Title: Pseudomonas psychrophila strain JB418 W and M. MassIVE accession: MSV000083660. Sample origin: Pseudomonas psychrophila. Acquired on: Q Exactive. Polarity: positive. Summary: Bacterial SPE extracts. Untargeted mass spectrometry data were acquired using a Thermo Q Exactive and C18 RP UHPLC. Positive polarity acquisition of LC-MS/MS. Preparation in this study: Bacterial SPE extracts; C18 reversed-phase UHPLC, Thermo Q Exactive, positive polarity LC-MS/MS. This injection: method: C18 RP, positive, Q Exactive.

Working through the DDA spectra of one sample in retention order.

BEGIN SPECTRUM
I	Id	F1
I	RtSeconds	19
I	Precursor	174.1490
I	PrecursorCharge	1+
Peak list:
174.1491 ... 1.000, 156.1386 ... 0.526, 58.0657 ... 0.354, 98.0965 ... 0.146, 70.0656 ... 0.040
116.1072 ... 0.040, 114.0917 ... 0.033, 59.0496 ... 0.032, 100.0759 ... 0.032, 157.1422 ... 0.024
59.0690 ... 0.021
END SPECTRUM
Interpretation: Ion formula C9H20NO2+; adduct and structure open.
Fragment ions: 58.0657: C3H8N+; 59.0496: C3H7O+; 70.0656: C4H8N+; 98.0965: C6H12N+; 100.0759: C5H10NO+; 114.0917: C6H12NO+; 116.1072: C6H14NO+; 156.1386: C9H18NO+; 174.1491: C9H20NO2+ precursor

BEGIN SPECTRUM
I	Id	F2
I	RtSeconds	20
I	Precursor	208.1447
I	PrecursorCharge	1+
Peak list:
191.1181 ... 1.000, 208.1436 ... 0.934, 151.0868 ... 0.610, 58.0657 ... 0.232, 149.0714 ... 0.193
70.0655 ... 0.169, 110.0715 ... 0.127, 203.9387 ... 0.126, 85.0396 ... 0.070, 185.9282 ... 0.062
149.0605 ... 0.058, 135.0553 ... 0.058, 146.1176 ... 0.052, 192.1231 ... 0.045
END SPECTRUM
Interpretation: Ion formula C11H18N3O+; adduct and structure open.
Fragment ions: 58.0657: C3H8N+; 70.0655: C4H8N+; 85.0396: C3H5N2O+; 110.0715: C5H8N3+; 135.0553: C7H7N2O+; 149.0714: C8H9N2O+; 151.0868: C8H11N2O+; 191.1181: C11H15N2O+; 208.1436: C11H18N3O+ precursor

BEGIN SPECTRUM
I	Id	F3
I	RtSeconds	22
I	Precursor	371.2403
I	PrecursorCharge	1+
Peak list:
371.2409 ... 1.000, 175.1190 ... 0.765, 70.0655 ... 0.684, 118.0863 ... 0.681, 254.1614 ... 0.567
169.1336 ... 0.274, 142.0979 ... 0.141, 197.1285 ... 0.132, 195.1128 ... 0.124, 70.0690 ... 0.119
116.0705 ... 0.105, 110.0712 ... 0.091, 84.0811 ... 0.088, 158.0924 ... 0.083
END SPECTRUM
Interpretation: Likely formula C16H30N6O4 ([M+H]+, ion C16H31N6O4+).
Chance of each structure for C16H30N6O4 [M+H]+: prolylvalylarginine, CC(C)C(NC(=O)C1CCCN1)C(=O)NC(CCCN=C(N)N)C(=O)O 0.15; Pro-Arg-Val, CC(C)C(NC(=O)C(CCCN=C(N)N)NC(=O)C1CCCN1)C(=O)O 0.08; not listed 0.77
Fragment ions: 70.0655: C4H8N+; 84.0811: C5H10N+; 110.0712: C5H8N3+; 116.0705: C5H10NO2+; 118.0863: C5H12NO2+; 142.0979: C6H12N3O+; 158.0924: C6H12N3O2+; 169.1336: C9H17N2O+; 175.1190: C6H15N4O2+; 195.1128: C10H15N2O2+; 197.1285: C10H17N2O2+; 254.1614: C11H20N5O2+; 371.2409: C16H31N6O4+ precursor

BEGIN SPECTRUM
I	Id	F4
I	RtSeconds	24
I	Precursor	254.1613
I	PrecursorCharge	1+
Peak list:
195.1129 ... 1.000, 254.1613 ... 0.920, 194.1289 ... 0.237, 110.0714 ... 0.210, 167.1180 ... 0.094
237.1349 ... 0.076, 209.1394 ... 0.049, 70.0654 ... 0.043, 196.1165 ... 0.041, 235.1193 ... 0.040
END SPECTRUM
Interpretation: Ion formula C11H20N5O2+; adduct and structure open. Class: Carboxylic acids and derivatives.
Fragment ions: 70.0654: C4H8N+; 110.0714: C5H8N3+; 167.1180: C9H15N2O+; 194.1289: C10H16N3O+; 195.1129: C10H15N2O2+; 209.1394: C10H17N4O+; 237.1349: C11H17N4O2+; 254.1613: C11H20N5O2+ precursor

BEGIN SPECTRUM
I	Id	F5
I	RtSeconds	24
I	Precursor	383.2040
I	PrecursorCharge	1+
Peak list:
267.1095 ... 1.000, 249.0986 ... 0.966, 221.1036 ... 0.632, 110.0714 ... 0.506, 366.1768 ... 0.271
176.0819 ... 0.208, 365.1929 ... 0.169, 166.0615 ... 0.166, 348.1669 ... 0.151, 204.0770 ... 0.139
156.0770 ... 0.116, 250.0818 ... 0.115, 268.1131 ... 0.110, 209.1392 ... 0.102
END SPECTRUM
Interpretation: Likely formula C16H26N6O5 ([M+H]+, ion C16H27N6O5+). Class: Polypeptides.
Chance of each structure for C16H26N6O5 [M+H]+: CC(C)C(NC(=O)C(Cc1cnc[nH]1)NC(=O)C(N)CCC(=O)O)C(N)=O (in silico) 0.22; not listed 0.78
Fragment ions: 110.0714: C5H8N3+; 156.0770: C6H10N3O2+; 166.0615: C7H8N3O2+; 176.0819: C9H10N3O+; 204.0770: C10H10N3O2+; 221.1036: C10H13N4O2+; 249.0986: C11H13N4O3+; 250.0818: C11H12N3O4+; 267.1095: C11H15N4O4+; 348.1669: C16H22N5O4+; 365.1929: C16H25N6O4+; 366.1768: C16H24N5O5+

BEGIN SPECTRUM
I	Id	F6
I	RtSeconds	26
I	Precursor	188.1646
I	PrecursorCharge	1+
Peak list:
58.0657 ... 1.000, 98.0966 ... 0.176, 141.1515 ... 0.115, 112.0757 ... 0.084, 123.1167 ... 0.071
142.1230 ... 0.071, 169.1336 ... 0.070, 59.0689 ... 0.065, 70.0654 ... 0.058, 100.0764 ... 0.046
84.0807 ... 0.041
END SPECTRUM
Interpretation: Ion formula C10H22NO2+; adduct and structure open.
Fragment ions: 58.0657: C3H8N+; 70.0654: C4H8N+; 84.0807: C5H10N+; 98.0966: C6H12N+; 100.0764: C5H10NO+; 123.1167: C9H15+; 142.1230: C8H16NO+

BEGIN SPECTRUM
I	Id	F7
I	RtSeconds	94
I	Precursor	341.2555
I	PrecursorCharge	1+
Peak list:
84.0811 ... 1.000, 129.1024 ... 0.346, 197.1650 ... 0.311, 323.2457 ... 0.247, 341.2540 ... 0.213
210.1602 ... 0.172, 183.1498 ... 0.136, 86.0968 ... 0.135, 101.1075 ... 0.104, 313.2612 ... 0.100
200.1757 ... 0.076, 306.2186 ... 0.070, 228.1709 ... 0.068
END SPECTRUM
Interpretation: Ion formula C17H33N4O3+; adduct and structure open. Class: Carboxylic acids and derivatives.
Fragment ions: 84.0811: C5H10N+; 86.0968: C5H12N+; 101.1075: C5H13N2+; 129.1024: C6H13N2O+; 183.1498: C10H19N2O+; 197.1650: C11H21N2O+; 200.1757: C10H22N3O+; 210.1602: C11H20N3O+; 228.1709: C11H22N3O2+; 306.2186: C17H28N3O2+; 313.2612: C16H33N4O2+; 341.2540: C17H33N4O3+ precursor

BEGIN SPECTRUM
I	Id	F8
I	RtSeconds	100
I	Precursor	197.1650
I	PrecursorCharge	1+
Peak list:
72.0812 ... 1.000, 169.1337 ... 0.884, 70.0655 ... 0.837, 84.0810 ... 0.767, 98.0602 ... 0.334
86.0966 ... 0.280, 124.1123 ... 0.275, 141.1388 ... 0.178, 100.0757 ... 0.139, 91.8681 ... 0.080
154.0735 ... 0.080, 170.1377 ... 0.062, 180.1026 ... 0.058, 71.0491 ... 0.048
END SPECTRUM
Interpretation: Ion formula C11H21N2O+; adduct and structure open.
Fragment ions: 70.0655: C4H8N+; 71.0491: C4H7O+; 72.0812: C4H10N+; 84.0810: C5H10N+; 86.0966: C5H12N+; 98.0602: C5H8NO+; 100.0757: C5H10NO+; 124.1123: C8H14N+; 141.1388: C8H17N2+; 169.1337: C9H17N2O+

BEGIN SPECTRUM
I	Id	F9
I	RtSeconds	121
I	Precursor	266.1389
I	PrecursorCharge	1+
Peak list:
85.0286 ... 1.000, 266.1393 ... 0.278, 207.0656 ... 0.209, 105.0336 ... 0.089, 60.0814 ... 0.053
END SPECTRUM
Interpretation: Ion formula C14H20NO4+; adduct and structure open.
Fragment ions: 60.0814: C3H10N+; 85.0286: C4H5O2+; 105.0336: C7H5O+; 207.0656: C11H11O4+; 266.1393: C14H20NO4+ precursor

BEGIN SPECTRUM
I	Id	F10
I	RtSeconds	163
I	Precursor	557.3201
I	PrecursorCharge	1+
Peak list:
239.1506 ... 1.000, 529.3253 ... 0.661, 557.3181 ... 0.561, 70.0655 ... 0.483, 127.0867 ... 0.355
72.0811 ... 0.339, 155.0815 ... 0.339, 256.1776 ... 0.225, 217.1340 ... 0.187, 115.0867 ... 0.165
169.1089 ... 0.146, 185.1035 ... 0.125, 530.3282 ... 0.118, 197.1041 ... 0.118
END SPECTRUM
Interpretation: Likely formula C27H40N8O5 ([M+H]+, ion C27H41N8O5+). Class: Carboxylic acids and derivatives.
Fragment ions: 70.0655: C4H8N+; 72.0811: C4H10N+; 115.0867: C5H11N2O+; 127.0867: C6H11N2O+; 155.0815: C7H11N2O2+; 169.1089: C7H13N4O+; 185.1035: C7H13N4O2+; 197.1041: C8H13N4O2+; 217.1340: C13H17N2O+; 239.1506: C11H19N4O2+; 256.1776: C11H22N5O2+; 529.3253: C26H41N8O4+; 557.3181: C27H41N8O5+ precursor

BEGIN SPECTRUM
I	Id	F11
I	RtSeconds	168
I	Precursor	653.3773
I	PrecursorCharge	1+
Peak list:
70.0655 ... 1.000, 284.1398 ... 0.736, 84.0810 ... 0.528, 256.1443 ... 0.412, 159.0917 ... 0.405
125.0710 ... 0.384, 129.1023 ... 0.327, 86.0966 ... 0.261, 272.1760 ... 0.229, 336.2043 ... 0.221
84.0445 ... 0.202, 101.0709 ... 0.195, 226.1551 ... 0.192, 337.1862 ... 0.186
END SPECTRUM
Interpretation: Likely formula C33H48N8O6 ([M+H]+, ion C33H49N8O6+). Class: Carboxylic acids and derivatives.
Fragment ions: 70.0655: C4H8N+; 84.0445: C4H6NO+; 84.0810: C5H10N+; 86.0966: C5H12N+; 101.0709: C4H9N2O+; 125.0710: C6H9N2O+; 129.1023: C6H13N2O+; 159.0917: C10H11N2+; 226.1551: C11H20N3O2+; 256.1443: C15H18N3O+; 272.1760: C16H22N3O+; 284.1398: C16H18N3O2+; 336.2043: C16H26N5O3+; 337.1862: C14H23N7O3+•

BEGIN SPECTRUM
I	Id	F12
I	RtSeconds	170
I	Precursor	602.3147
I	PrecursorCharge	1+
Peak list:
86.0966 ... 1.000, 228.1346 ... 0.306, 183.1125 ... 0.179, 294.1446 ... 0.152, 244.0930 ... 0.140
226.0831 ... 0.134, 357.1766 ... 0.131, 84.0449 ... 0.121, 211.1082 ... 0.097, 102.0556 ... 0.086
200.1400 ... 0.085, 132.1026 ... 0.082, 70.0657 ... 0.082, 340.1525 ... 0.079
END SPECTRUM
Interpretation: Likely formula C25H43N7O10 ([M+H]+, ion C25H44N7O10+). Class: Carboxylic acids and derivatives.
Fragment ions: 70.0657: C4H8N+; 84.0449: C4H6NO+; 86.0966: C5H12N+; 102.0556: C4H8NO2+; 132.1026: C6H14NO2+; 183.1125: C9H15N2O2+; 200.1400: C9H18N3O2+; 211.1082: C10H15N2O3+; 228.1346: C10H18N3O3+; 244.0930: C9H14N3O5+; 294.1446: C14H20N3O4+

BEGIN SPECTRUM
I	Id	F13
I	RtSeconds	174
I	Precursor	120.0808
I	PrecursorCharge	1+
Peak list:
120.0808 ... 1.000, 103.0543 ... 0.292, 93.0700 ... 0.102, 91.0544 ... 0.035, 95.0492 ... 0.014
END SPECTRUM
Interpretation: Ion formula C8H10N+; adduct and structure open.
Fragment ions: 91.0544: C7H7+; 93.0700: C7H9+; 103.0543: C8H7+; 120.0808: C8H10N+ precursor

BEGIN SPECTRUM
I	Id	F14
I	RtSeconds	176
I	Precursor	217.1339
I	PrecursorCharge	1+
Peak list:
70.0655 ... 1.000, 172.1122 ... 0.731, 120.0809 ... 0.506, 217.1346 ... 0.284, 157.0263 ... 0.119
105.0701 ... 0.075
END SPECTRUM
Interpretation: Likely formula C13H16N2O ([M+H]+, ion C13H17N2O+).
Fragment ions: 70.0655: C4H8N+; 105.0701: C8H9+; 120.0809: C8H10N+; 172.1122: C12H14N+; 217.1346: C13H17N2O+ precursor

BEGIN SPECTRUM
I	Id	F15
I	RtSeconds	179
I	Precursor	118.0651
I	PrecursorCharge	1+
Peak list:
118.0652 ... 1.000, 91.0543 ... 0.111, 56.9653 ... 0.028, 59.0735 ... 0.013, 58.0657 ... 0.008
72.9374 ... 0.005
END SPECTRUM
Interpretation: Ion formula C8H8N+; adduct and structure open.
Fragment ions: 91.0543: C7H7+; 118.0652: C8H8N+ precursor

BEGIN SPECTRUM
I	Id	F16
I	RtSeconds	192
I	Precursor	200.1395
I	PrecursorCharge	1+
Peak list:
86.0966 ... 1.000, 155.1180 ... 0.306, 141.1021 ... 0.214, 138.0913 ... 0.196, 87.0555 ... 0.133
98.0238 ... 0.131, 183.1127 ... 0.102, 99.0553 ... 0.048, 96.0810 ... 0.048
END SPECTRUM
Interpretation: Ion formula probably C9H18N3O2+. Class: Carboxylic acids and derivatives.
Fragment ions: 86.0966: C5H12N+; 87.0555: C3H7N2O+; 96.0810: C6H10N+; 98.0238: C4H4NO2+; 99.0553: C4H7N2O+; 138.0913: C8H12NO+; 141.1021: C7H13N2O+; 155.1180: C8H15N2O+; 183.1127: C9H15N2O2+

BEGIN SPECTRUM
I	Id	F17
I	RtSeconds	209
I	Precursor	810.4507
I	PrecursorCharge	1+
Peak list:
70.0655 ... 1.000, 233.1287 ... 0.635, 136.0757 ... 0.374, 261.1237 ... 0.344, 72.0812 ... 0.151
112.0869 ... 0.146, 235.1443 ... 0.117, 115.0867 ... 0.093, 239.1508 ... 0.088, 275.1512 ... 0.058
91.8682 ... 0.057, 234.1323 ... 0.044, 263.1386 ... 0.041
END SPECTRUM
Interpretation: Likely formula C40H59N9O9 ([M+H]+, ion C40H60N9O9+). Class: Polypeptides.
Chance of each structure for C40H59N9O9 [M+H]+: CC(C)CC(NC(=O)C(Cc1ccc(O)cc1)NC(=O)C(CCCN=C(N)N)NC(=O)C(NC(=O)C(Cc1ccc(O)cc1)NC(=O)C1CCCN1)C(C)C)C(=O)O 0.10; not listed 0.90
Fragment ions: 70.0655: C4H8N+; 72.0812: C4H10N+; 112.0869: C5H10N3+; 115.0867: C5H11N2O+; 136.0757: C8H10NO+; 233.1287: C13H17N2O2+; 235.1443: C13H19N2O2+; 239.1508: C11H19N4O2+; 261.1237: C14H17N2O3+; 263.1386: C14H19N2O3+; 275.1512: C14H19N4O2+

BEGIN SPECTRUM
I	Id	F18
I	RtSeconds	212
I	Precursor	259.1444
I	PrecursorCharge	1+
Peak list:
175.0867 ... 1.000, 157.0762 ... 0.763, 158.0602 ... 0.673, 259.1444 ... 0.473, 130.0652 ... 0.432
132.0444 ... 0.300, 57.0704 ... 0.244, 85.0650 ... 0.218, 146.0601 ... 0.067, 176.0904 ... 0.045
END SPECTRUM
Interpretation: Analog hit: C5:0 Serotonin | CCCCC(=O)NCCc1c[nH]c2ccc(O)cc12 | [M+H]+ | delta -2.0157 | -H2. Formula C15H18N2O2, [M+H]+. Reads as two fewer hydrogens (one more ring or double bond). The scaffold is a hypothesis.
Fragment ions: 57.0704: C4H9+; 85.0650: C5H9O+; 130.0652: C9H8N+; 132.0444: C8H6NO+; 157.0762: C10H9N2+; 158.0602: C10H8NO+; 175.0867: C10H11N2O+; 259.1444: C15H19N2O2+ precursor

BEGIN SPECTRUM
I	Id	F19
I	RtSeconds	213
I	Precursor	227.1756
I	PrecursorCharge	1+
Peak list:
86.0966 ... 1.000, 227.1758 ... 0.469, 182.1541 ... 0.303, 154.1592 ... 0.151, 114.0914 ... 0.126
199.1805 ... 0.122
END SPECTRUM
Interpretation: Ion formula C12H23N2O2+; adduct and structure open. Class: Carboxylic acids and derivatives.
Fragment ions: 86.0966: C5H12N+; 114.0914: C6H12NO+; 154.1592: C10H20N+; 182.1541: C11H20NO+; 199.1805: C11H23N2O+; 227.1758: C12H23N2O2+ precursor

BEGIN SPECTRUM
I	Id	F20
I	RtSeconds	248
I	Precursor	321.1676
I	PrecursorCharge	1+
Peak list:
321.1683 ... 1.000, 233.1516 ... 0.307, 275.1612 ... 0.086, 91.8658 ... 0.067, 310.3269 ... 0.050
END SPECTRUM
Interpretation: Ion formula C16H26NaO5+; adduct and structure open.
Fragment ions: 233.1516: C13H22NaO2+; 275.1612: C15H24NaO3+; 321.1683: C16H26NaO5+ precursor

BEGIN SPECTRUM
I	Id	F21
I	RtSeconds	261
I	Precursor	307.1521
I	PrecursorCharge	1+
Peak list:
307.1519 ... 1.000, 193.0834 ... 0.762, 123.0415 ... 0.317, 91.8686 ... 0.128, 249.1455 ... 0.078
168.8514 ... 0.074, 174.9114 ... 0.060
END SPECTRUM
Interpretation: Ion formula C15H24NaO5+; adduct and structure open.
Fragment ions: 123.0415: C5H8NaO2+; 193.0834: C9H14NaO3+; 249.1455: C13H22NaO3+; 307.1519: C15H24NaO5+ precursor

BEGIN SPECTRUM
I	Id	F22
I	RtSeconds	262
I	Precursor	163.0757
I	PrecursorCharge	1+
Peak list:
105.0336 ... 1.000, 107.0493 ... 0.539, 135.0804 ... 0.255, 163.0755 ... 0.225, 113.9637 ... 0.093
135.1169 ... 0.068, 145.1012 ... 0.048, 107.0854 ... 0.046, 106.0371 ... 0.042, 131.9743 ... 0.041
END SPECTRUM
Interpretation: Ion formula C10H11O2+; adduct and structure open.
Chance of each structure for C10H10O2 [M+H]+: Allyl benzoate, C=CCOC(=O)c1ccccc1 0.40; 1-phenylbutane-1,2-dione, CCC(=O)C(=O)c1ccccc1 0.11; not listed 0.49
Fragment ions: 105.0336: C7H5O+; 107.0493: C7H7O+; 107.0854: C8H11+; 135.0804: C9H11O+; 163.0755: C10H11O2+ precursor

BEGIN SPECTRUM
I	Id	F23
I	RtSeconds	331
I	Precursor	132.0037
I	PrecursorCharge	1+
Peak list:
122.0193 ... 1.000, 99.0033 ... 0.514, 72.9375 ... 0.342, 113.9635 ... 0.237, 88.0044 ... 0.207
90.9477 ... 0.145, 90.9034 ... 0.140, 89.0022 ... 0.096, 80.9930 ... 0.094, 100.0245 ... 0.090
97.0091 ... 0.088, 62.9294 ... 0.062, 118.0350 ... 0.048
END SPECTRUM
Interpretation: Not annotated.

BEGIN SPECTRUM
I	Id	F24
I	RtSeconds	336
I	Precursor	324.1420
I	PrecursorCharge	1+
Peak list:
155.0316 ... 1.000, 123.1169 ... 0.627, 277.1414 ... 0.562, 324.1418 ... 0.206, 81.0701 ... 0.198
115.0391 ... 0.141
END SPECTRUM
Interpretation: Likely formula C14H23NO6 ([M+Na]+, ion C14H23NNaO6+). Class: Fatty Acyls.
Fragment ions: 81.0701: C6H9+; 115.0391: C5H7O3+; 123.1169: C9H15+; 155.0316: C5H8NaO4+; 324.1418: C14H23NNaO6+ precursor

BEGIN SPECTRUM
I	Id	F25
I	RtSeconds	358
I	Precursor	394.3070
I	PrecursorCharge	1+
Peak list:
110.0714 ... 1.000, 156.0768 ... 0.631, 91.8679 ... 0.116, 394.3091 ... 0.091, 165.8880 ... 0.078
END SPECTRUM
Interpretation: Likely formula C22H39N3O3 ([M+H]+, ion C22H40N3O3+). Class: Carboxylic acids and derivatives.
Chance of each structure for C22H39N3O3 [M+H]+: C16:0 N-Acyl Histidine, CCCCCCCCCCCCCCCC(=O)NC(Cc1cnc[nH]1)C(=O)O 0.30; not listed 0.70
Fragment ions: 110.0714: C5H8N3+; 156.0768: C6H10N3O2+; 394.3091: C22H40N3O3+ precursor

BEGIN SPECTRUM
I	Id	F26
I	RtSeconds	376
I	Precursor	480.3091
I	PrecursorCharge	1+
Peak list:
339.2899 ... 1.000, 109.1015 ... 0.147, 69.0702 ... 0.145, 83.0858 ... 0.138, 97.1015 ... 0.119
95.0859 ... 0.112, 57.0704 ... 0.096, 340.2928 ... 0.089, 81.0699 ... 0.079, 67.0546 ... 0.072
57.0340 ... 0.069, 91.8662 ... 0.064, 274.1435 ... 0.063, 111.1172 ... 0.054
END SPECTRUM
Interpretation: Fragments are those of a lysophosphatidylethanolamine. Mass fits LPE 18:1, C23H46NO7P, as [M+H]+.
Fragment ions: 57.0340: C3H5O+; 57.0704: C4H9+; 67.0546: C5H7+; 69.0702: C5H9+; 81.0699: C6H9+; 83.0858: C6H11+; 95.0859: C7H11+; 97.1015: C7H13+; 109.1015: C8H13+; 111.1172: C8H15+; 339.2899: C21H39O3+

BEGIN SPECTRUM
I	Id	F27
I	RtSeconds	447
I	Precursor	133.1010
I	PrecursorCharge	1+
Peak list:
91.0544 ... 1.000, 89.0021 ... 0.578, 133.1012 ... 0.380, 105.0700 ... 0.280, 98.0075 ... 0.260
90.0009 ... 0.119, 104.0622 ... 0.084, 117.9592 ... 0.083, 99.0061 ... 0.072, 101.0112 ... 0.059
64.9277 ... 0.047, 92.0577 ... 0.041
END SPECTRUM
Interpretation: Ion formula C10H13+; adduct and structure open.
Fragment ions: 91.0544: C7H7+; 105.0700: C8H9+; 133.1012: C10H13+ precursor
